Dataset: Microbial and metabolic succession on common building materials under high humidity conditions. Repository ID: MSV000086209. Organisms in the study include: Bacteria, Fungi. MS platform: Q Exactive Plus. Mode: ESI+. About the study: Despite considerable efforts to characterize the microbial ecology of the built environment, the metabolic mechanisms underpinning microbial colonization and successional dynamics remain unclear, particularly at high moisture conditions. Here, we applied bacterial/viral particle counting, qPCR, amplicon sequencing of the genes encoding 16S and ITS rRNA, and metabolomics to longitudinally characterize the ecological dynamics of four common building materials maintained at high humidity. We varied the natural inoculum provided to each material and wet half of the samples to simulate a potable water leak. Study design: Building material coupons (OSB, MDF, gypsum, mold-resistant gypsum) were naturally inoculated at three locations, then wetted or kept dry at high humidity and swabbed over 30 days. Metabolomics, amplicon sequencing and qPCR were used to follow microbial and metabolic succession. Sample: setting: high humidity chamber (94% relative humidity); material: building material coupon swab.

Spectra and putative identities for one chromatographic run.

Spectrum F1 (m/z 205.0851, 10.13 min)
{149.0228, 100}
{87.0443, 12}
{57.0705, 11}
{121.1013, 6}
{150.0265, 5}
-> Composition C12H13O3+; not identified further. (p = 1.00).
Annotated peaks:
57.0705 C4H9+
87.0443 C4H7O2+
121.1013 C9H13+ (C3O3 lost)
149.0228 C8H5O3+ (C4H8 lost)

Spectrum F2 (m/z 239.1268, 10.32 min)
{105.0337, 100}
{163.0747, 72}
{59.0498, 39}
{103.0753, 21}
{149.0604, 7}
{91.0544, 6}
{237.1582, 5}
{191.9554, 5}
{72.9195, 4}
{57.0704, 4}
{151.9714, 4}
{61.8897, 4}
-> Ion C13H19O4+, likely [M+H]+ of C13H18O4; structure open. (p = 0.98).
Annotated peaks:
57.0704 C4H9+
59.0498 C3H7O+
91.0544 C7H7+
103.0753 C5H11O2+
105.0337 C7H5O+
149.0604 C9H9O2+ (C4H10O2 lost)
163.0747 C10H11O2+ (C3H8O2 lost)
Candidates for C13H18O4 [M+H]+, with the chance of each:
2-[2-(2-methoxyethoxy)ethoxy]-1-phenylethanone, COCCOCCOCC(=O)c1ccccc1: 14%
1-(2-hydroxypropoxy)propan-2-yl benzoate, CC(O)COCC(C)OC(=O)c1ccccc1: 9%
other: 77%

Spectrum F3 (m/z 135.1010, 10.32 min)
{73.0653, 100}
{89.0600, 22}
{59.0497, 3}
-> Composition C6H15O3+; not identified further. (p = 1.00).
Annotated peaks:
73.0653 C4H9O+ (C2H6O2 lost)
89.0600 C4H9O2+ (C2H6O lost)

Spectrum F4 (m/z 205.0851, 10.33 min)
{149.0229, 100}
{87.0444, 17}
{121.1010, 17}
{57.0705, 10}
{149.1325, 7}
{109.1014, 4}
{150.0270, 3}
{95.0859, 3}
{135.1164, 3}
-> Composition C12H13O3+; not identified further. Likely class: Benzene and substituted derivatives. (p = 1.00).
Annotated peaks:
57.0705 C4H9+
87.0444 C4H7O2+
121.1010 C9H13+ (C3O3 lost)
149.0229 C8H5O3+ (C4H8 lost)

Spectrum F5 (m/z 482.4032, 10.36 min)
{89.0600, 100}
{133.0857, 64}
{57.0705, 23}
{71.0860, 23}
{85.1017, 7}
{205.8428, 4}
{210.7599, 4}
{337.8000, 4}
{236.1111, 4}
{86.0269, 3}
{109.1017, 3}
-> Ion C25H56NO7+, likely [M+NH4]+ of C25H52O7; structure open. Likely class: Organooxygen compounds. (p = 0.95).
Annotated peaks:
57.0705 C4H9+
71.0860 C5H11+
85.1017 C6H13+
Candidates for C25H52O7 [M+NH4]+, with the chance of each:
CCCCCCCCCCCCCOCCOCCOCCOCCOCCOCCO: 30%
CC(C)CCCCCCCCCCOCCOCCOCCOCCOCCOCCO: 11%
other: 59%

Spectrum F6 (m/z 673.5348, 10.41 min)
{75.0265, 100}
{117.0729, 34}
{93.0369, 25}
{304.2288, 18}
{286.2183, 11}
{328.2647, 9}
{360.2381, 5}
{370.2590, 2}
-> No annotation.

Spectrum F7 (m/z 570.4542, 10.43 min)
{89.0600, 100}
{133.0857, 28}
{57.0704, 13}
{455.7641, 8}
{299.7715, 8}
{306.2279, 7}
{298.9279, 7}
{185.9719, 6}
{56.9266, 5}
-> Ion C29H64NO9+, likely [M+NH4]+ of C29H60O9; structure open. (p = 0.96).
Annotated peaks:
57.0704 C4H9+
89.0600 C4H9O2+
133.0857 C6H13O3+
306.2279 C15H32NO5+
Candidates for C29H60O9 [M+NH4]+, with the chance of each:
CCCCCCCCCCCCCOCCOCCOCCOCCOCCOCCOCCOCCO: 25%
CC(C)CCCCCCCCCCOCCOCCOCCOCCOCCOCCOCCOCCO: 3%
other: 72%

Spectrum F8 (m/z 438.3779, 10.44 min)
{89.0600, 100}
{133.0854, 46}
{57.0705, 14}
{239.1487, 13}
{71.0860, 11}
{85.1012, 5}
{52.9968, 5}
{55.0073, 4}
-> Ion C23H52NO6+, likely [M+NH4]+ of C23H48O6; structure open. Likely class: Organooxygen compounds. (p = 0.96).
Annotated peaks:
57.0705 C4H9+
71.0860 C5H11+
85.1012 C6H13+
239.1487 C10H23O6+
Candidates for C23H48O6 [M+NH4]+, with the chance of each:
2-[2-[2-[2-(2-tridecoxyethoxy)ethoxy]ethoxy]ethoxy]ethanol, CCCCCCCCCCCCCOCCOCCOCCOCCOCCO: 28%
other: 72%

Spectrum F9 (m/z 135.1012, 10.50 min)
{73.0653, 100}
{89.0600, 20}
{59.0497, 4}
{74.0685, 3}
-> Composition C6H15O3+; not identified further. Likely class: Organooxygen compounds. (p = 1.00).
Annotated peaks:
59.0497 C3H7O+ (C3H8O2 lost)
73.0653 C4H9O+ (C2H6O2 lost)
89.0600 C4H9O2+ (C2H6O lost)

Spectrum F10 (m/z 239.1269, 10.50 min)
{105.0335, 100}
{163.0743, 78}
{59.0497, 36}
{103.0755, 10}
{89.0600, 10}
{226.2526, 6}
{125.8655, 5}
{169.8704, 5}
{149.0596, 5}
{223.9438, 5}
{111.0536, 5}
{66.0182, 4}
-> Ion C13H19O4+, likely [M+H]+ of C13H18O4; structure open. (p = 0.98).
Annotated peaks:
59.0497 C3H7O+
89.0600 C4H9O2+
103.0755 C5H11O2+
105.0335 C7H5O+
149.0596 C9H9O2+ (C4H10O2 lost)
163.0743 C10H11O2+ (C3H8O2 lost)
Candidates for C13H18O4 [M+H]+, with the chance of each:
2-[2-(2-methoxyethoxy)ethoxy]-1-phenylethanone, COCCOCCOCC(=O)c1ccccc1: 14%
1-(2-hydroxypropoxy)propan-2-yl benzoate, CC(O)COCC(C)OC(=O)c1ccccc1: 9%
other: 77%

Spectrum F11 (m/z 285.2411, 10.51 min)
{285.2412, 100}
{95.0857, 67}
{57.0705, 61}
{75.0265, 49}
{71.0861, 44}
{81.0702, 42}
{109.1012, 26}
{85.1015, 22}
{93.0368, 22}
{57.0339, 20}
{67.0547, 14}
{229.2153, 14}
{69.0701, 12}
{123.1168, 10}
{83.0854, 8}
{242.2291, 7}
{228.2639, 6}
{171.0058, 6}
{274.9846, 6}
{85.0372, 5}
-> Composition C17H33O3+; not identified further. (p = 1.00).
Annotated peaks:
57.0339 C3H5O+
57.0705 C4H9+
67.0547 C5H7+
69.0701 C5H9+
71.0861 C5H11+
81.0702 C6H9+
83.0854 C6H11+
85.1015 C6H13+
95.0857 C7H11+
109.1012 C8H13+
123.1168 C9H15+
229.2153 C14H29O2+ (C3H4O lost)
285.2412 C17H33O3+ (precursor)

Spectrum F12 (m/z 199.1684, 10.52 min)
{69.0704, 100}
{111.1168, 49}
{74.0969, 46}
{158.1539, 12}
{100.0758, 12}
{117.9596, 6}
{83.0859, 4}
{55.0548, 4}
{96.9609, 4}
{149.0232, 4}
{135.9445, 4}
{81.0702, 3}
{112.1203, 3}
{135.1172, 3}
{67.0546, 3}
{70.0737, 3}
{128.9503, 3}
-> Ion C12H23O2+, likely [M+H]+ of C12H22O2; structure open. (p = 0.96).
Annotated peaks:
55.0548 C4H7+
69.0704 C5H9+
83.0859 C6H11+
111.1168 C8H15+ (C4H8O2 lost)

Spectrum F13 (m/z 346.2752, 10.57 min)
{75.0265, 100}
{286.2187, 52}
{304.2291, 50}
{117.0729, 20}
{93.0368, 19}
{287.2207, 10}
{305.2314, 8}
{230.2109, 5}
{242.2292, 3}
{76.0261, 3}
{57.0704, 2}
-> No annotation.

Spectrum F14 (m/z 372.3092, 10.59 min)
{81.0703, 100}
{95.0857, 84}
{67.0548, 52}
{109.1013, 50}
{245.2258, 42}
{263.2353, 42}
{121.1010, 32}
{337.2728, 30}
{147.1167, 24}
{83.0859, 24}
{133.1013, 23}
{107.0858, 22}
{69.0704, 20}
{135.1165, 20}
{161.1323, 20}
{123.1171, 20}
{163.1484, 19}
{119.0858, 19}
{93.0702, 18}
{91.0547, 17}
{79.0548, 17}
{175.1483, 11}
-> C21H38O4, seen as [M+NH4]+: MG 18:2.
Annotated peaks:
79.0548 C6H7+
81.0703 C6H9+
83.0859 C6H11+
91.0547 C7H7+
93.0702 C7H9+
95.0857 C7H11+
107.0858 C8H11+
109.1013 C8H13+
119.0858 C9H11+
121.1010 C9H13+
123.1171 C9H15+
133.1013 C10H13+
135.1165 C10H15+
147.1167 C11H15+
161.1323 C12H17+
163.1484 C12H19+
175.1483 C13H19+
245.2258 C18H29+
263.2353 C18H31O+
337.2728 C21H37O3+ (H2O + NH3 lost)

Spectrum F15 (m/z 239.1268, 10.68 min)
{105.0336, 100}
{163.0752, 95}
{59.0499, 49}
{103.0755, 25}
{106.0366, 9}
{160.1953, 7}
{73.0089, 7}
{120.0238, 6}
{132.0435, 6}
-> Ion C13H19O4+, likely [M+H]+ of C13H18O4; structure open. (p = 0.98).
Annotated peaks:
59.0499 C3H7O+
103.0755 C5H11O2+
105.0336 C7H5O+
163.0752 C10H11O2+ (C3H8O2 lost)
Candidates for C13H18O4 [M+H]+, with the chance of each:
2-[2-(2-methoxyethoxy)ethoxy]-1-phenylethanone, COCCOCCOCC(=O)c1ccccc1: 14%
1-(2-hydroxypropoxy)propan-2-yl benzoate, CC(O)COCC(C)OC(=O)c1ccccc1: 9%
other: 77%

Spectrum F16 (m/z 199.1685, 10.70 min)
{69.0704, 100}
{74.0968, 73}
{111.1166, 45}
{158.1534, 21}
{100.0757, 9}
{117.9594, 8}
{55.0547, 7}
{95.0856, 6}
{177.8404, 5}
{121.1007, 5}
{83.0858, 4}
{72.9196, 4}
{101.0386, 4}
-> Ion C12H23O2+, likely [M+H]+ of C12H22O2; structure open. (p = 0.96).
Annotated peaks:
55.0547 C4H7+
69.0704 C5H9+
83.0858 C6H11+
95.0856 C7H11+
111.1166 C8H15+ (C4H8O2 lost)
121.1007 C9H13+ (C3H10O2 lost)

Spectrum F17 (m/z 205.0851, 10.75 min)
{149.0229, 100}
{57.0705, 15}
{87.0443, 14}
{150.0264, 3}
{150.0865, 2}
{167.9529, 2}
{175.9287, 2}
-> Composition C12H13O3+; not identified further. (p = 1.00).
Annotated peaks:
57.0705 C4H9+
87.0443 C4H7O2+
149.0229 C8H5O3+ (C4H8 lost)

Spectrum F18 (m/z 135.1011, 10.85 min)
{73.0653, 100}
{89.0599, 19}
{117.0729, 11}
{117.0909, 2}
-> Composition C6H15O3+; not identified further. (p = 1.00).
Annotated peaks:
73.0653 C4H9O+ (C2H6O2 lost)
89.0599 C4H9O2+ (C2H6O lost)

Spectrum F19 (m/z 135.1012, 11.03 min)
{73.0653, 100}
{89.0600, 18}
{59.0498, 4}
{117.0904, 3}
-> Composition C6H15O3+; not identified further. Likely class: Organooxygen compounds. (p = 1.00).
Annotated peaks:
73.0653 C4H9O+ (C2H6O2 lost)
89.0600 C4H9O2+ (C2H6O lost)

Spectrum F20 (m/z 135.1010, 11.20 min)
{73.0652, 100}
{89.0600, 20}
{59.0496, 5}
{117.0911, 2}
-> Composition C6H15O3+; not identified further. Likely class: Organooxygen compounds. (p = 1.00).
Annotated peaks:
59.0496 C3H7O+ (C3H8O2 lost)
73.0652 C4H9O+ (C2H6O2 lost)
89.0600 C4H9O2+ (C2H6O lost)

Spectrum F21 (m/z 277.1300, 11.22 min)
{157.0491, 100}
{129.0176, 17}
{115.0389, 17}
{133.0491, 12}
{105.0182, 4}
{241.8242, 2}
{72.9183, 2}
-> No confident match or formula.

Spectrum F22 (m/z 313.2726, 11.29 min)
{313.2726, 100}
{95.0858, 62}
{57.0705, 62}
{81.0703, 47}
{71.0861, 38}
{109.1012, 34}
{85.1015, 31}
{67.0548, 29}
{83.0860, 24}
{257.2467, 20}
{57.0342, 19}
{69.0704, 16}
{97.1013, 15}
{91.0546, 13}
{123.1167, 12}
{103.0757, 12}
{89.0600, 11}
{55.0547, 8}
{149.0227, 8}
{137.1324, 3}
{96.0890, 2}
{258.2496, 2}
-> Composition C19H37O3+; not identified further. (p = 1.00).
Annotated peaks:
55.0547 C4H7+
57.0342 C3H5O+
57.0705 C4H9+
67.0548 C5H7+
69.0704 C5H9+
71.0861 C5H11+
81.0703 C6H9+
83.0860 C6H11+
85.1015 C6H13+
91.0546 C7H7+
95.0858 C7H11+
97.1013 C7H13+
103.0757 C5H11O2+
109.1012 C8H13+
123.1167 C9H15+
137.1324 C10H17+
257.2467 C16H33O2+ (C3H4O lost)
313.2726 C19H37O3+ (precursor)

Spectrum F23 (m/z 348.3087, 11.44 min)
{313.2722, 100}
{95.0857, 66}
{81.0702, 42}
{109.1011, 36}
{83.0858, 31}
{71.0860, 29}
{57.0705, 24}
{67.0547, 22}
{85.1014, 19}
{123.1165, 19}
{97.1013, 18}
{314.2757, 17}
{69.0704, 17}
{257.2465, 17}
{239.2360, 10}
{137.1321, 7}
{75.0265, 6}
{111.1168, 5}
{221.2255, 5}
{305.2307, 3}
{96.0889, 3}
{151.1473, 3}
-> C19H38O4, [M+NH4]+: MG 16:0 or an isomer (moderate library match). Compound class: monoacylglycerol.
Annotated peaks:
71.0860 C5H11+
81.0702 C6H9+
83.0858 C6H11+
85.1014 C6H13+
95.0857 C7H11+
97.1013 C7H13+
109.1011 C8H13+
111.1168 C8H15+
123.1165 C9H15+
137.1321 C10H17+
151.1473 C11H19+
239.2360 C16H31O+
257.2465 C16H33O2+ (C3H9NO2 lost)
313.2722 C19H37O3+ (H2O + NH3 lost)

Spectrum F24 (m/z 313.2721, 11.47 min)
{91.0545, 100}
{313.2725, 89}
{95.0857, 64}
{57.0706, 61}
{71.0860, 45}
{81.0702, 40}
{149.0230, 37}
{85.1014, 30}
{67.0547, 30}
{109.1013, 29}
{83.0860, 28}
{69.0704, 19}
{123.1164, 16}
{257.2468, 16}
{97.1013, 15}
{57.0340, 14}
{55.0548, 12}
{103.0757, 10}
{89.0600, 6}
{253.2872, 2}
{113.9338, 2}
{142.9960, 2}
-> Composition C19H37O3+; not identified further. (p = 1.00).
Annotated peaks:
55.0548 C4H7+
57.0340 C3H5O+
57.0706 C4H9+
67.0547 C5H7+
69.0704 C5H9+
71.0860 C5H11+
81.0702 C6H9+
83.0860 C6H11+
85.1014 C6H13+
91.0545 C7H7+
95.0857 C7H11+
97.1013 C7H13+
103.0757 C5H11O2+
109.1013 C8H13+
123.1164 C9H15+
257.2468 C16H33O2+ (C3H4O lost)
313.2725 C19H37O3+ (precursor)

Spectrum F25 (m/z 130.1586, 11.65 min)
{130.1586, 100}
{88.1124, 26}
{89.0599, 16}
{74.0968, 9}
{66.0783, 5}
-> Composition C8H20N+; not identified further. Likely class: Organonitrogen compounds. (p = 1.00).
Annotated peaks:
74.0968 C4H12N+ (C4H8 lost)
88.1124 C5H14N+ (C3H6 lost)
130.1586 C8H20N+ (precursor)
